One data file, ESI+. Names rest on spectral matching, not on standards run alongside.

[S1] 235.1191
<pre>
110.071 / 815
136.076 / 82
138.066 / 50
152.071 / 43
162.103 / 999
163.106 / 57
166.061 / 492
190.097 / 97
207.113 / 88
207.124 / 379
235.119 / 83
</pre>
Tentative: Cyclo(his-pro) (C11H14N4O2, [M+H]+), O=C1NC(Cc2cnc[nH]2)C(=O)N2CCCC12, or a close isomer. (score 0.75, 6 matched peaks). Retention time: 74 s.
Peak assignments: 110.071 C5H8N3+; 138.066 C6H8N3O+; 162.103 C9H12N3+; 166.061 C7H8N3O2+; 190.097 C10H12N3O+; 207.124 C10H15N4O+; 235.119 precursor

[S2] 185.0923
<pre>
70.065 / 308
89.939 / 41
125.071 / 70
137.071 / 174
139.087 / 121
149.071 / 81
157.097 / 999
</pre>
Ion C8H13N2O3+, likely [M+H]+ of C8H12N2O3; structure open. Estimated probability 0.77. Retention time: 98 s.
Possible structures for C8H12N2O3 [M+H]+ (probability): O=C1NC(CO)C(=O)N2CCCC12, p=0.38; O=C1C(CO)NC(=O)N2CCCC12, p=0.04; S,R,R-cyclo(Ala, OHPro), CC1N=C(O)C2CC(O)CN2C1=O, p=0.03; none of these, p=0.55
Peak assignments: 70.065 C4H8N+; 125.071 C6H9N2O+; 137.071 C7H9N2O+; 139.087 C7H11N2O+; 149.071 C8H9N2O+; 157.097 C7H13N2O2+

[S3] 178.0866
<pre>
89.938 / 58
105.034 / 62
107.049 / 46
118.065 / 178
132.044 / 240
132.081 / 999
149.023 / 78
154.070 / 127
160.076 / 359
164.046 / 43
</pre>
Composition C10H12NO2+; not identified further. Estimated probability 0.99. Retention time: 365 s.
Peak assignments: 105.034 C7H5O+; 107.049 C7H7O+; 118.065 C8H8N+; 132.044 C8H6NO+; 132.081 C9H10N+; 160.076 C10H10NO+

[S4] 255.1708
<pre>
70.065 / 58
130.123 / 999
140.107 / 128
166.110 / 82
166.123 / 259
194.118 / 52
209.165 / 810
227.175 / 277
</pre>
Best formula C13H22N2O3 as [M+H]+; not identified further. Retention time: 400 s.
Peak assignments: 70.065 C4H8N+; 130.123 C7H16NO+; 140.107 C8H14NO+; 166.123 C10H16NO+; 194.118 C11H16NO2+; 209.165 C12H21N2O+; 227.175 C12H23N2O2+

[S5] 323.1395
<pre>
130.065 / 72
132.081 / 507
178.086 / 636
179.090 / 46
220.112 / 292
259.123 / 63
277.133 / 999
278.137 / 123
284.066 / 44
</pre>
Ion C19H19N2O3+, likely [M+H]+ of C19H18N2O3; structure open. Likely class: Carboxylic acids and derivatives. Estimated probability 0.98. Retention time: 573 s.
Peak assignments: 130.065 C9H8N+; 132.081 C9H10N+; 178.086 C10H12NO2+; 220.112 C16H14N+; 259.123 C18H15N2+; 277.133 C18H17N2O+

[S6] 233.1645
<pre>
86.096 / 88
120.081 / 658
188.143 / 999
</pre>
Composition C14H21N2O+; not identified further. Estimated probability 0.99. Retention time: 633 s.
Peak assignments: 86.096 C5H12N+; 120.081 C8H10N+; 188.143 C13H18N+

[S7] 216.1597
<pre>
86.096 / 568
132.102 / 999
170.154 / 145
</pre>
Ion C11H22NO3+, likely [M+H]+ of C11H21NO3; structure open. Estimated probability 0.99. Retention time: 705 s.
Possible structures for C11H21NO3 [M+H]+ (probability): 4-methyl-2-(3-methylbutanoylamino)pentanoic acid, CC(C)CC(=O)NC(CC(C)C)C(=O)O (in silico), p=0.05; 4-methyl-2-(2-methylbutanoylamino)pentanoic acid, CCC(C)C(=O)NC(CC(C)C)C(=O)O, p=0.05; none of these, p=0.90
Peak assignments: 86.096 C5H12N+; 132.102 C6H14NO2+; 170.154 C10H20NO+

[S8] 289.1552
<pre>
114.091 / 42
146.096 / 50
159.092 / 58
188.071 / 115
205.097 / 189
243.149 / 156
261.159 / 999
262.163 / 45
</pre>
Tentative composition C16H21N2O3+. Estimated probability 0.61. Retention time: 728 s.
Peak assignments: 114.091 C6H12NO+; 146.096 C10H12N+; 159.092 C10H11N2+; 188.071 C11H10NO2+; 205.097 C11H13N2O2+; 243.149 C15H19N2O+; 261.159 C15H21N2O2+

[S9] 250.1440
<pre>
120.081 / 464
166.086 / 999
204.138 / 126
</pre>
Composition C14H20NO3+; not identified further. Likely class: Carboxylic acids and derivatives. Estimated probability 1.00. Retention time: 736 s.
Peak assignments: 120.081 C8H10N+; 166.086 C9H12NO2+; 204.138 C13H18NO+

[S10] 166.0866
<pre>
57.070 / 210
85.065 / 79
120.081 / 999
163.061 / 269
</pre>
Ion C9H12NO2+, likely [M+H]+ of C9H11NO2; structure open. Estimated probability 0.91. Retention time: 752 s.
Possible structures (probability): Phenylalanine, NC(Cc1ccccc1)C(=O)O as [M+H]+, p=0.25; Cinnamic acid, O=C(O)C=Cc1ccccc1 as [M+NH4]+, p=0.15; none of these, p=0.60
Peak assignments: 57.070 C4H9+; 85.065 C5H9O+; 120.081 C8H10N+

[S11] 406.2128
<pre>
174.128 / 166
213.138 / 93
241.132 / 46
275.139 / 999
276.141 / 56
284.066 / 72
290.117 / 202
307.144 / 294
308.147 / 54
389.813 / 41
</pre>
Ion C24H28N3O3+, likely [M+H]+ of C24H27N3O3; structure open. Estimated probability 0.93. Retention time: 872 s.
Possible structures for C24H27N3O3 [M+H]+ (probability): CC(C)C(NC(=O)C1Cc2c([nH]c3ccccc23)C(Cc2ccccc2)N1)C(=O)O (in silico), p=0.16; CC(C)C1NC(C(=O)NC(Cc2ccccc2)C(=O)O)Cc2c1[nH]c1ccccc21 (in silico), p=0.03; none of these, p=0.81
Peak assignments: 174.128 C12H16N+; 213.138 C14H17N2+; 275.139 C15H19N2O3+; 290.117 C19H16NO2+; 307.144 C19H19N2O2+

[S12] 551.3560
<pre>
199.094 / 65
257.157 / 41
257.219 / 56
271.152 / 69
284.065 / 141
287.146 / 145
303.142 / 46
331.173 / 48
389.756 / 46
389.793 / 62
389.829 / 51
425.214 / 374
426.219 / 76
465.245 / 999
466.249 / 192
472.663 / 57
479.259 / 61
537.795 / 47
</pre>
Ion C29H52NaO8+, likely [M+Na]+ of C29H52O8; structure open. Estimated probability 0.94. Retention time: 1518 s.
Possible structures for C29H52O8 [M+Na]+ (probability): CCCCCCC(C)(C)c1ccc(OCCOCCOCCOCCOCCOCCOCCO)cc1, p=0.30; CCC(C)(C)CC(C)(C)c1ccc(OCCOCCOCCOCCOCCOCCOCCO)cc1 (in silico), p=0.06; none of these, p=0.64
Peak assignments: 199.094 C8H16NaO4+; 271.152 C12H24NaO5+; 287.146 C12H24NaO6+; 303.142 C12H24NaO7+; 331.173 C14H28NaO7+; 425.214 C20H34NaO8+; 465.245 C23H38NaO8+

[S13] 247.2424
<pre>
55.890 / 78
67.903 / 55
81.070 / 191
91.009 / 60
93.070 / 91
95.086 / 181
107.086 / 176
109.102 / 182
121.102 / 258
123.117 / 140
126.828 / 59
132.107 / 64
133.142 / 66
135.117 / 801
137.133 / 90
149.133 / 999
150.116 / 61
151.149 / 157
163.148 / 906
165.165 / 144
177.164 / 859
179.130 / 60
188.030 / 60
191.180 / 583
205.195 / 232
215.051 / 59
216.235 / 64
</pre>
Composition C18H31+; not identified further. May be an in-source fragment. Estimated probability 1.00. Retention time: 1796 s.
Peak assignments: 81.070 C6H9+; 93.070 C7H9+; 95.086 C7H11+; 107.086 C8H11+; 109.102 C8H13+; 121.102 C9H13+; 123.117 C9H15+; 135.117 C10H15+; 137.133 C10H17+; 149.133 C11H17+; 151.149 C11H19+; 163.148 C12H19+; 165.165 C12H21+; 177.164 C13H21+; 191.180 C14H23+; 205.195 C15H25+

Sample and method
Source given for the study: Actinobacteria
Title: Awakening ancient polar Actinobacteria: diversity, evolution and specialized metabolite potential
